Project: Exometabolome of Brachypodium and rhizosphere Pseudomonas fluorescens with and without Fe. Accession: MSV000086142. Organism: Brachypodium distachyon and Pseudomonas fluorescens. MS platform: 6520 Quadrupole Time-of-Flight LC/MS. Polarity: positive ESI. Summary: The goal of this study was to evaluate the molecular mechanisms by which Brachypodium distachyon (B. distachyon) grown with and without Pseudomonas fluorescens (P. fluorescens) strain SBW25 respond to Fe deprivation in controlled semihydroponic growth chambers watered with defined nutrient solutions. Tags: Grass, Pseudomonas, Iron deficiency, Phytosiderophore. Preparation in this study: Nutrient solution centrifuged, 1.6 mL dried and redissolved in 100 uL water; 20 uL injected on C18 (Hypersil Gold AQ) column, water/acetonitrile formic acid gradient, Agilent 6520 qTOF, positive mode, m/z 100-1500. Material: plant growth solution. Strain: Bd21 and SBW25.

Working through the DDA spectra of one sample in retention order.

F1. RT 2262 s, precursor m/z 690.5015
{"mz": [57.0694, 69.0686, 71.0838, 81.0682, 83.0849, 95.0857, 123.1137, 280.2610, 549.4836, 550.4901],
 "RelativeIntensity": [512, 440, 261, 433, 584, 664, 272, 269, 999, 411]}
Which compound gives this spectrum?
phosphatidylethanolamine; PE 32:1; C37H72NO8P; [M+H]+.
Peak formulas, by exact mass: 57.0694: C4H9+; 69.0686: C5H9+; 81.0682: C6H9+; 83.0849: C6H11+; 95.0857: C7H11+; 280.2610: C18H34NO+; 549.4836: C35H65O4+; 550.4901: C31H69NO4P+

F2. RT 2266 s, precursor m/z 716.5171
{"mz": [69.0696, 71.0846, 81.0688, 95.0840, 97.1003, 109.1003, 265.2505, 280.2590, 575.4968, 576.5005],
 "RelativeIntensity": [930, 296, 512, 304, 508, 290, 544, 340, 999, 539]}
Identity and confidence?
phosphatidylethanolamine; PE 34:2; C39H74NO8P; [M+H]+.
Peak formulas, by exact mass: 69.0696: C5H9+; 71.0846: C5H11+; 81.0688: C6H9+; 95.0840: C7H11+; 97.1003: C7H13+; 109.1003: C8H13+; 265.2505: C18H33O+; 575.4968: C37H67O4+

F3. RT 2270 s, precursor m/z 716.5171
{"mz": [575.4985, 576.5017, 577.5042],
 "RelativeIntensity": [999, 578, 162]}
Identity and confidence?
PE 34:2, C39H74NO8P, [M+H]+; phosphatidylethanolamine by its class-specific fragments. Sum composition; the individual chains are not resolved.
Peak formulas, by exact mass: 575.4985: C37H67O4+

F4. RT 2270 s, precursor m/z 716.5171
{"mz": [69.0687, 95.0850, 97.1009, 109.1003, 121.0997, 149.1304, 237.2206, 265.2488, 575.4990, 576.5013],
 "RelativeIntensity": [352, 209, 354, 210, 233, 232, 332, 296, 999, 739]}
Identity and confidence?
Level 3: PE 34:2 | C39H74NO8P | [M+H]+.
Peak formulas, by exact mass: 69.0687: C5H9+; 95.0850: C7H11+; 97.1009: C7H13+; 109.1003: C8H13+; 121.0997: C9H13+; 149.1304: C11H17+; 237.2206: C16H29O+; 265.2488: C18H33O+; 575.4990: C37H67O4+

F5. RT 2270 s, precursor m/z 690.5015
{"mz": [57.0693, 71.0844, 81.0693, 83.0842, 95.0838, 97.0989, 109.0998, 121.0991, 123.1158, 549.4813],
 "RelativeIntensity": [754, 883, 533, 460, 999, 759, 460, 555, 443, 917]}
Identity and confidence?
[M+H]+ of PE 32:1, C37H72NO8P (rule-based lipid annotation).
Peak formulas, by exact mass: 57.0693: C4H9+; 71.0844: C5H11+; 81.0693: C6H9+; 83.0842: C6H11+; 95.0838: C7H11+; 109.0998: C8H13+; 121.0991: C9H13+; 123.1158: C9H15+; 549.4813: C35H65O4+

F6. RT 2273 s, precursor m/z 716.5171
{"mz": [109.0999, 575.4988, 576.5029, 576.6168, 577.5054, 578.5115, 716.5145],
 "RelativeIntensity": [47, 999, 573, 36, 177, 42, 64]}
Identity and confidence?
phosphatidylethanolamine; PE 34:2; C39H74NO8P; [M+H]+. Sum composition; the individual chains are not resolved.
Peak formulas, by exact mass: 109.0999: C8H13+; 575.4988: C37H67O4+; 576.5029: C33H71NO4P+; 716.5145: precursor

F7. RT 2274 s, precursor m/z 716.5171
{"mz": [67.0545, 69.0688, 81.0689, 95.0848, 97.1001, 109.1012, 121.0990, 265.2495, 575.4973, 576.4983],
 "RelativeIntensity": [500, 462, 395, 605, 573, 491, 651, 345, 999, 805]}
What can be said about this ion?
Lipid: PE 34:2 (C39H74NO8P, [M+H]+).
Peak formulas, by exact mass: 67.0545: C5H7+; 69.0688: C5H9+; 81.0689: C6H9+; 95.0848: C7H11+; 97.1001: C7H13+; 109.1012: C8H13+; 265.2495: C18H33O+; 575.4973: C37H67O4+

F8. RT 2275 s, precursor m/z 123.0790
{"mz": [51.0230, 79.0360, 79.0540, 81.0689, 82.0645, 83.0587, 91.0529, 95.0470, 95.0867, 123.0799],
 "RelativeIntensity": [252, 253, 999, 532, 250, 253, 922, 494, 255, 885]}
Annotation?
Ion formula C8H11O+; adduct and structure open. Estimated probability 0.99.
Ranked candidates: 0.06 Vinylcyclohexene dioxide, C1CC2OC2CC1C1CO1 as [M+H-H2O]+; 0.04 2,5-dimethyl-7-oxabicyclo[2.2.1]hepta-1,3-diene, Cc1cc2oc1CC2C as [M+H]+; 0.03 4-methylidene-2-oxatricyclo[3.2.1.01,3]octane, C=C1C2CCC3(C2)OC13 as [M+H]+; 0.87 other
Peak formulas, by exact mass: 51.0230: C4H3+ (loss of C4H8O); 79.0540: C6H7+ (loss of C2H4O); 81.0689: C6H9+ (loss of C2H2O); 91.0529: C7H7+ (loss of CH4O); 123.0799: precursor

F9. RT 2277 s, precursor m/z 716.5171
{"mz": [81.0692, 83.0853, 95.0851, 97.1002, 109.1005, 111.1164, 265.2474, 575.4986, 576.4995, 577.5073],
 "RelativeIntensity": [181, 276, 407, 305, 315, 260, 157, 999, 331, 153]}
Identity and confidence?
Level 3: PE 34:2 | C39H74NO8P | [M+H]+.
Peak formulas, by exact mass: 81.0692: C6H9+; 83.0853: C6H11+; 95.0851: C7H11+; 97.1002: C7H13+; 109.1005: C8H13+; 111.1164: C8H15+; 575.4986: C37H67O4+

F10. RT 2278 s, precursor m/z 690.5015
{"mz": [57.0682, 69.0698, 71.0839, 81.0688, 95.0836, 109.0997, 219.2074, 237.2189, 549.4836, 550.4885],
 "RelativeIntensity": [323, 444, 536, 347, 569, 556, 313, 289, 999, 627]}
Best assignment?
Lipid: PE 32:1 (C37H72NO8P, [M+H]+). Only the total of carbons and double bonds is known.
Peak formulas, by exact mass: 69.0698: C5H9+; 71.0839: C5H11+; 81.0688: C6H9+; 109.0997: C8H13+; 219.2074: C16H27+; 237.2189: C16H29O+; 549.4836: C35H65O4+; 550.4885: C31H69NO4P+

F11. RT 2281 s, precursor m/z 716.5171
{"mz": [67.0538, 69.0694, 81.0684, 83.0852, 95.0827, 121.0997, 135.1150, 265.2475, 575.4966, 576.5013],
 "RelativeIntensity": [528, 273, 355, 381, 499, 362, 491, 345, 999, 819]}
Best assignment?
phosphatidylethanolamine; PE 34:2; C39H74NO8P; [M+H]+. Sum composition; the individual chains are not resolved.
Peak formulas, by exact mass: 67.0538: C5H7+; 69.0694: C5H9+; 81.0684: C6H9+; 83.0852: C6H11+; 121.0997: C9H13+; 135.1150: C10H15+; 575.4966: C37H67O4+

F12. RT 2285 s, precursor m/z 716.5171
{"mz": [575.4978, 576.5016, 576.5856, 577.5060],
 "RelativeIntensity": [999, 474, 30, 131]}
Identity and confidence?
phosphatidylethanolamine; PE 34:2; C39H74NO8P; [M+H]+.
Peak formulas, by exact mass: 575.4978: C37H67O4+

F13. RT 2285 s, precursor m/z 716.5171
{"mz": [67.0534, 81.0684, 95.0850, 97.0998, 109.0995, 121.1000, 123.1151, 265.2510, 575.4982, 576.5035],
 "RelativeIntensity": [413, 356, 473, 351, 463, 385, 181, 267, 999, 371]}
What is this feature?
[M+H]+ of PE 34:2, C39H74NO8P (rule-based lipid annotation). Sum composition; the individual chains are not resolved.
Peak formulas, by exact mass: 67.0534: C5H7+; 81.0684: C6H9+; 95.0850: C7H11+; 97.0998: C7H13+; 109.0995: C8H13+; 121.1000: C9H13+; 123.1151: C9H15+; 265.2510: C18H33O+; 575.4982: C37H67O4+

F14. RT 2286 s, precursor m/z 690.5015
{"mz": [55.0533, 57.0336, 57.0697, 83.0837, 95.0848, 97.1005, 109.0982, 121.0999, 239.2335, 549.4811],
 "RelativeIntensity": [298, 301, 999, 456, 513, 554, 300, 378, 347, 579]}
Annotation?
phosphatidylethanolamine; PE 32:1; C37H72NO8P; [M+H]+. Sum composition; the individual chains are not resolved.
Peak formulas, by exact mass: 55.0533: C4H7+; 57.0336: C3H5O+; 57.0697: C4H9+; 95.0848: C7H11+; 97.1005: C7H13+; 121.0999: C9H13+; 239.2335: C16H31O+; 549.4811: C35H65O4+

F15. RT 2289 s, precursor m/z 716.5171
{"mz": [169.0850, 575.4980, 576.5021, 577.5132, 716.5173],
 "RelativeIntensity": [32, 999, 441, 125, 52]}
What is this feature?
[M+H]+ of PE 34:2, C39H74NO8P (rule-based lipid annotation).
Peak formulas, by exact mass: 575.4980: C37H67O4+; 577.5132: C37H69O4+; 716.5173: precursor

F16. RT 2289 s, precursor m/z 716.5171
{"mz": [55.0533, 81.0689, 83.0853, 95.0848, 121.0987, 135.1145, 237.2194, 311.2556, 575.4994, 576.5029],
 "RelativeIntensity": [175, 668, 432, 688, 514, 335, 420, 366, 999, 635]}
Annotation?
[M+H]+ of PE 34:2, C39H74NO8P (rule-based lipid annotation). Sum composition; the individual chains are not resolved.
Peak formulas, by exact mass: 55.0533: C4H7+; 81.0689: C6H9+; 83.0853: C6H11+; 95.0848: C7H11+; 237.2194: C16H29O+; 311.2556: C19H35O3+; 575.4994: C37H67O4+; 576.5029: C33H71NO4P+

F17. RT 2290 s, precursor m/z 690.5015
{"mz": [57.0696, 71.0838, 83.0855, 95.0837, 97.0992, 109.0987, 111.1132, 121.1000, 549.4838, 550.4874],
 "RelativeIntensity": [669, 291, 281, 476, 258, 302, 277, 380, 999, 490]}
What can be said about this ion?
PE 32:1, C37H72NO8P, [M+H]+; phosphatidylethanolamine by its class-specific fragments.
Peak formulas, by exact mass: 57.0696: C4H9+; 83.0855: C6H11+; 95.0837: C7H11+; 121.1000: C9H13+; 549.4838: C35H65O4+

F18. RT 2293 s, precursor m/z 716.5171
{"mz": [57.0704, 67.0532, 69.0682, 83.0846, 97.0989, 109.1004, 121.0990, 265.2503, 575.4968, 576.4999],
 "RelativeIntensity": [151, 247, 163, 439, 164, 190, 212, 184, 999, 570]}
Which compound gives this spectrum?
PE 34:2, C39H74NO8P, [M+H]+; phosphatidylethanolamine by its class-specific fragments.
Peak formulas, by exact mass: 57.0704: C4H9+; 67.0532: C5H7+; 83.0846: C6H11+; 109.1004: C8H13+; 265.2503: C18H33O+; 575.4968: C37H67O4+

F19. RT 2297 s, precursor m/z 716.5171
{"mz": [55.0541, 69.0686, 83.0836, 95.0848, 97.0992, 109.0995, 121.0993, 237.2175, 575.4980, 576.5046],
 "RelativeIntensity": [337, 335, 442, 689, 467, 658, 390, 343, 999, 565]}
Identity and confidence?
phosphatidylethanolamine; PE 34:2; C39H74NO8P; [M+H]+.
Peak formulas, by exact mass: 55.0541: C4H7+; 69.0686: C5H9+; 95.0848: C7H11+; 109.0995: C8H13+; 121.0993: C9H13+; 575.4980: C37H67O4+; 576.5046: C33H71NO4P+

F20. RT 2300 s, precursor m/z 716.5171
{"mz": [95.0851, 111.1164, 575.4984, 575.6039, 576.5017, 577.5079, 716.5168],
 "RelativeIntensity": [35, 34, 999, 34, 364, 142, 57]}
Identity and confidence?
Lipid: PE 34:2 (C39H74NO8P, [M+H]+).
Peak formulas, by exact mass: 575.4984: C37H67O4+; 716.5168: precursor

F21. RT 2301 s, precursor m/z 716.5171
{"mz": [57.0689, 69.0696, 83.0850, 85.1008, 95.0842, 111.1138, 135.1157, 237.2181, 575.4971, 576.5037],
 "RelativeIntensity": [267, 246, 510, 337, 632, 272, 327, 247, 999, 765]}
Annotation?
PE 34:2, C39H74NO8P, [M+H]+; phosphatidylethanolamine by its class-specific fragments. Sum composition; the individual chains are not resolved.
Peak formulas, by exact mass: 57.0689: C4H9+; 69.0696: C5H9+; 83.0850: C6H11+; 85.1008: C6H13+; 95.0842: C7H11+; 135.1157: C10H15+; 237.2181: C16H29O+; 575.4971: C37H67O4+; 576.5037: C33H71NO4P+

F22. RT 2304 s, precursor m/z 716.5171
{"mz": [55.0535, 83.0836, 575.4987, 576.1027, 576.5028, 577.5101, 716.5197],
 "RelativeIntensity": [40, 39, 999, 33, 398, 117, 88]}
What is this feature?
phosphatidylethanolamine; PE 34:2; C39H74NO8P; [M+H]+.
Peak formulas, by exact mass: 575.4987: C37H67O4+; 716.5197: precursor

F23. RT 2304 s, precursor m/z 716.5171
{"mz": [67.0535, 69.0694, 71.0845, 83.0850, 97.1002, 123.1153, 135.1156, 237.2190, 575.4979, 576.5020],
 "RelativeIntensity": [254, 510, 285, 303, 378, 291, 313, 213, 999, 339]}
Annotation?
PE 34:2, C39H74NO8P, [M+H]+; phosphatidylethanolamine by its class-specific fragments.
Peak formulas, by exact mass: 67.0535: C5H7+; 69.0694: C5H9+; 71.0845: C5H11+; 83.0850: C6H11+; 97.1002: C7H13+; 123.1153: C9H15+; 135.1156: C10H15+; 237.2190: C16H29O+; 575.4979: C37H67O4+

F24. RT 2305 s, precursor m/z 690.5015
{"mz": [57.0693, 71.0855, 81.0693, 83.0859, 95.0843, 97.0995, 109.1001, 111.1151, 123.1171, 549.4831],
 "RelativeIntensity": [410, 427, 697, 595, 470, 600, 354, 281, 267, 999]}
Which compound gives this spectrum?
Fragments are those of a phosphatidylethanolamine. Mass fits PE 32:1, C37H72NO8P, as [M+H]+.
Peak formulas, by exact mass: 57.0693: C4H9+; 71.0855: C5H11+; 81.0693: C6H9+; 83.0859: C6H11+; 95.0843: C7H11+; 97.0995: C7H13+; 109.1001: C8H13+; 111.1151: C8H15+; 549.4831: C35H65O4+

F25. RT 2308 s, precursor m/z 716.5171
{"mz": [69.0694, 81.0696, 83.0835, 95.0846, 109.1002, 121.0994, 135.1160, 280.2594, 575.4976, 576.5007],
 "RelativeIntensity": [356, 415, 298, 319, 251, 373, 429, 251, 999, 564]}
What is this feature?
Lipid: PE 34:2 (C39H74NO8P, [M+H]+).
Peak formulas, by exact mass: 69.0694: C5H9+; 81.0696: C6H9+; 95.0846: C7H11+; 109.1002: C8H13+; 121.0994: C9H13+; 135.1160: C10H15+; 280.2594: C18H34NO+; 575.4976: C37H67O4+

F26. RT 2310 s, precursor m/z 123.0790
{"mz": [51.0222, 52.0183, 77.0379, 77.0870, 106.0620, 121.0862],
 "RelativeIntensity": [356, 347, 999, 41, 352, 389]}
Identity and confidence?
C8H11O+; most likely C8H10O as [M+H]+. No structure assigned. Estimated probability 0.94.
Ranked candidates for C8H10O [M+H]+: 0.28 2-Phenylethanol, OCCc1ccccc1; 0.09 Ethyl phenyl ether, CCOc1ccccc1; 0.04 3,4-Xylenol, Cc1ccc(O)cc1C; 0.03 1-Phenylethanol, CC(O)c1ccccc1; 0.56 other
Peak formulas, by exact mass: 51.0222: C4H3+ (loss of C4H8O); 77.0379: C6H5+ (loss of C2H6O)

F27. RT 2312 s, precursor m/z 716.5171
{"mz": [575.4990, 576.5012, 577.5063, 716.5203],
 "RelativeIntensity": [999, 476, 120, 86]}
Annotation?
Lipid: PE 34:2 (C39H74NO8P, [M+H]+). Only the total of carbons and double bonds is known.
Peak formulas, by exact mass: 575.4990: C37H67O4+; 716.5203: precursor

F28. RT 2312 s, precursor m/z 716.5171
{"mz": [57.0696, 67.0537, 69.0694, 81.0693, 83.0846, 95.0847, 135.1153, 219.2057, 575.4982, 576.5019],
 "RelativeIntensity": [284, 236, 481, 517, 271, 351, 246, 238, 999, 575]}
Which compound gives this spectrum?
[M+H]+ of PE 34:2, C39H74NO8P (rule-based lipid annotation).
Peak formulas, by exact mass: 57.0696: C4H9+; 67.0537: C5H7+; 69.0694: C5H9+; 81.0693: C6H9+; 83.0846: C6H11+; 95.0847: C7H11+; 135.1153: C10H15+; 575.4982: C37H67O4+

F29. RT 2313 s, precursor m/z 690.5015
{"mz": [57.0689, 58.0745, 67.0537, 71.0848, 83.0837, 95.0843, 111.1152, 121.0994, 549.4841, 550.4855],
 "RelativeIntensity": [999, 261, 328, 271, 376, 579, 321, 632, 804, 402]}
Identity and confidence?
PE 32:1, C37H72NO8P, [M+H]+; phosphatidylethanolamine by its class-specific fragments. Only the total of carbons and double bonds is known.
Peak formulas, by exact mass: 57.0689: C4H9+; 67.0537: C5H7+; 71.0848: C5H11+; 95.0843: C7H11+; 111.1152: C8H15+; 121.0994: C9H13+; 549.4841: C35H65O4+

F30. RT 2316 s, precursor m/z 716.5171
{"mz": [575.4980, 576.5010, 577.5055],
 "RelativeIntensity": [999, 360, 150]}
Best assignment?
PE 34:2, C39H74NO8P, [M+H]+; phosphatidylethanolamine by its class-specific fragments. Sum composition; the individual chains are not resolved.
Peak formulas, by exact mass: 575.4980: C37H67O4+

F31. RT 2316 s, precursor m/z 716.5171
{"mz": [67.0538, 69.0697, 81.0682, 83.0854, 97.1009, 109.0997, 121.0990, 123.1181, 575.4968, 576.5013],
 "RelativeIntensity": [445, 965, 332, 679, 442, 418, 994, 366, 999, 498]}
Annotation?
Level 3: PE 34:2 | C39H74NO8P | [M+H]+. Sum composition; the individual chains are not resolved.
Peak formulas, by exact mass: 67.0538: C5H7+; 69.0697: C5H9+; 81.0682: C6H9+; 83.0854: C6H11+; 97.1009: C7H13+; 109.0997: C8H13+; 575.4968: C37H67O4+

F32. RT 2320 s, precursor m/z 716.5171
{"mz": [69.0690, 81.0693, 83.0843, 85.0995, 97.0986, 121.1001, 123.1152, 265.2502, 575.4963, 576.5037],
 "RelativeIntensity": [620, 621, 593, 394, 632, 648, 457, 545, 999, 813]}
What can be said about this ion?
Fragments are those of a phosphatidylethanolamine. Mass fits PE 34:2, C39H74NO8P, as [M+H]+.
Peak formulas, by exact mass: 69.0690: C5H9+; 81.0693: C6H9+; 83.0843: C6H11+; 85.0995: C6H13+; 121.1001: C9H13+; 123.1152: C9H15+; 265.2502: C18H33O+; 575.4963: C37H67O4+; 576.5037: C33H71NO4P+

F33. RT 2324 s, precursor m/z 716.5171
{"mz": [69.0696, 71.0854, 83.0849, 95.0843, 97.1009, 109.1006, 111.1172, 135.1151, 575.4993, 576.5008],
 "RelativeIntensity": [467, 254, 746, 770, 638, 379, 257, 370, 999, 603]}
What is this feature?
Level 3: PE 34:2 | C39H74NO8P | [M+H]+.
Peak formulas, by exact mass: 69.0696: C5H9+; 71.0854: C5H11+; 83.0849: C6H11+; 95.0843: C7H11+; 97.1009: C7H13+; 109.1006: C8H13+; 135.1151: C10H15+; 575.4993: C37H67O4+

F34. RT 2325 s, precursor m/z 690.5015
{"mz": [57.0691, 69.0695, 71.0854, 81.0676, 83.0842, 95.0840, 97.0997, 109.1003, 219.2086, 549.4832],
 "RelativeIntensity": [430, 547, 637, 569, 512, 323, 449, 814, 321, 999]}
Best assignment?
Level 3: PE 32:1 | C37H72NO8P | [M+H]+.
Peak formulas, by exact mass: 57.0691: C4H9+; 69.0695: C5H9+; 71.0854: C5H11+; 83.0842: C6H11+; 95.0840: C7H11+; 97.0997: C7H13+; 109.1003: C8H13+; 219.2086: C16H27+; 549.4832: C35H65O4+

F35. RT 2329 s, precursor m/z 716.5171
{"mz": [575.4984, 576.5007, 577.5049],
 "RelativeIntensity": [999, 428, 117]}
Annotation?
Lipid: PE 34:2 (C39H74NO8P, [M+H]+). Only the total of carbons and double bonds is known.
Peak formulas, by exact mass: 575.4984: C37H67O4+

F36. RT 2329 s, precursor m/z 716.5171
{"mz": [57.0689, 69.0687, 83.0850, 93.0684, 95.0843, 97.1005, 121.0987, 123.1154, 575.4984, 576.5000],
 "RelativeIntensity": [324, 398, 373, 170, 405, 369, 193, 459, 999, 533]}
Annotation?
phosphatidylethanolamine; PE 34:2; C39H74NO8P; [M+H]+.
Peak formulas, by exact mass: 57.0689: C4H9+; 69.0687: C5H9+; 83.0850: C6H11+; 93.0684: C7H9+; 95.0843: C7H11+; 97.1005: C7H13+; 123.1154: C9H15+; 575.4984: C37H67O4+

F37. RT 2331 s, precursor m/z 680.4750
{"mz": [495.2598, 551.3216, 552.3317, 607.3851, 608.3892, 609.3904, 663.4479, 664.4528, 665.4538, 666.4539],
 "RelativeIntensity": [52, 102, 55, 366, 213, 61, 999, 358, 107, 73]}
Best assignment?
Ion formula C42H67NO4P+; adduct and structure open. This ion alone may not settle the call. Estimated probability 0.92.
Peak formulas, by exact mass: 495.2598: C30H40O4P+; 551.3216: C34H48O4P+; 607.3851: C38H56O4P+ (loss of C4H11N); 663.4479: C42H64O4P+ (loss of NH3)

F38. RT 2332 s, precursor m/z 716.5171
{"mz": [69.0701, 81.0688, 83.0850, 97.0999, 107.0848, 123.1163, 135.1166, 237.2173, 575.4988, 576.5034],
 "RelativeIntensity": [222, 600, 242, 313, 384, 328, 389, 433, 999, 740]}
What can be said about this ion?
Level 3: PE 34:2 | C39H74NO8P | [M+H]+.
Peak formulas, by exact mass: 69.0701: C5H9+; 81.0688: C6H9+; 83.0850: C6H11+; 97.0999: C7H13+; 107.0848: C8H11+; 123.1163: C9H15+; 135.1166: C10H15+; 575.4988: C37H67O4+; 576.5034: C33H71NO4P+
